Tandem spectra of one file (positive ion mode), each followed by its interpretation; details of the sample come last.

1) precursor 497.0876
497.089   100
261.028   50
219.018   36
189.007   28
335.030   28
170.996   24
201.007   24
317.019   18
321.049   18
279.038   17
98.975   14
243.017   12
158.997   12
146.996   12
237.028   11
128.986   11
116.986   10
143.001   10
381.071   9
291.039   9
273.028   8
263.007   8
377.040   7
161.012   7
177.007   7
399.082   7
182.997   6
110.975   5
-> Unassigned. RT 2.2 min.

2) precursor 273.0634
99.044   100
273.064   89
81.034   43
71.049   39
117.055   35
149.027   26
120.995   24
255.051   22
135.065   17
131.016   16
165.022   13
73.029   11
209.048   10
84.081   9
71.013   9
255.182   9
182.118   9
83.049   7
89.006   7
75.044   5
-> Likely formula C8H16O8S ([M+H]+, ion C8H17O8S+). Likely class: Organooxygen compounds. RT 2.2 min.
Ranked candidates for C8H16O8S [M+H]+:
O=C(O)C(O)CS(=O)CC(O)C(O)C(O)CO (in silico): 0.17
something else: 0.83
Annotated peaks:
71.013 C3H3O2+
71.049 C4H7O+
73.029 C3H5O2+
75.044 C3H7O2+
81.034 C5H5O+
83.049 C5H7O+
89.006 C3H5OS+
99.044 C5H7O2+
117.055 C5H9O3+
120.995 C3H5O3S+
131.016 C5H7O2S+
135.065 C5H11O4+
149.027 C5H9O3S+
165.022 C5H9O4S+
209.048 C7H13O5S+ (loss of CH2O2 + H2O)
273.064 C8H17O8S+ (precursor)

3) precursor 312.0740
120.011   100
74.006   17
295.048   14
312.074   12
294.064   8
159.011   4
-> Formula only (level 4): C10H17NO8S, [M+H]+. RT 2.4 min.
Annotated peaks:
74.006 C2H4NS+
120.011 C3H6NO2S+
159.011 C6H7O3S+
294.064 C10H16NO7S+ (loss of H2O)
295.048 C10H15O8S+ (loss of NH3)
312.074 C10H18NO8S+ (precursor)

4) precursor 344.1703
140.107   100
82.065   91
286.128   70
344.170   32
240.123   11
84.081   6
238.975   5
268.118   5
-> Ion formula probably C16H26NO7+. RT 2.2 min.
Annotated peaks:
82.065 C5H8N+
84.081 C5H10N+
140.107 C8H14NO+
240.123 C12H18NO4+
268.118 C13H18NO5+ (loss of C3H8O2)
286.128 C13H20NO6+ (loss of C3H6O)
344.170 C16H26NO7+ (precursor)

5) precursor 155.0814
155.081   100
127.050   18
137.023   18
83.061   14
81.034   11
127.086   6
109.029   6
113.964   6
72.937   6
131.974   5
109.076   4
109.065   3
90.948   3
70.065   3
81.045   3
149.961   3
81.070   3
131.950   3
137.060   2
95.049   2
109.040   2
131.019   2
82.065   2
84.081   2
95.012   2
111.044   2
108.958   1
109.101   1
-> The ion is C7H11N2O2+. RT 2.3 min.
Annotated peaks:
70.065 C4H8N+ (loss of C3H3NO2)
81.034 C5H5O+ (loss of C2H6N2O)
81.045 C4H5N2+ (loss of C3H6O2)
81.070 C6H9+ (loss of CH2N2O2)
82.065 C5H8N+ (loss of C2H3NO2)
83.061 C4H7N2+ (loss of C3H4O2)
84.081 C5H10N+ (loss of C2HNO2)
95.012 C5H3O2+ (loss of C2H8N2)
95.049 C6H7O+ (loss of CH4N2O)
109.029 C6H5O2+ (loss of CH6N2)
109.040 C5H5N2O+ (loss of C2H6O)
109.076 C6H9N2+ (loss of CH2O2)
111.044 C6H7O2+ (loss of CH4N2)
127.050 C5H7N2O2+ (loss of C2H4)
127.086 C6H11N2O+ (loss of CO)
155.081 C7H11N2O2+ (precursor)

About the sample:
Sample origin: Solanum lycopersicum
MS platform: Q Exactive
Preparation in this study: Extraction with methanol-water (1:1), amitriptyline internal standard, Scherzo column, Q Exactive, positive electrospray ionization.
This injection: method: Scherzo column, positive ESI, Q Exactive; extract: methanol-water (1:1); material: Roots
Project: Tomato Endophyte Positive Mode
Keywords: Tomato, Endophyte
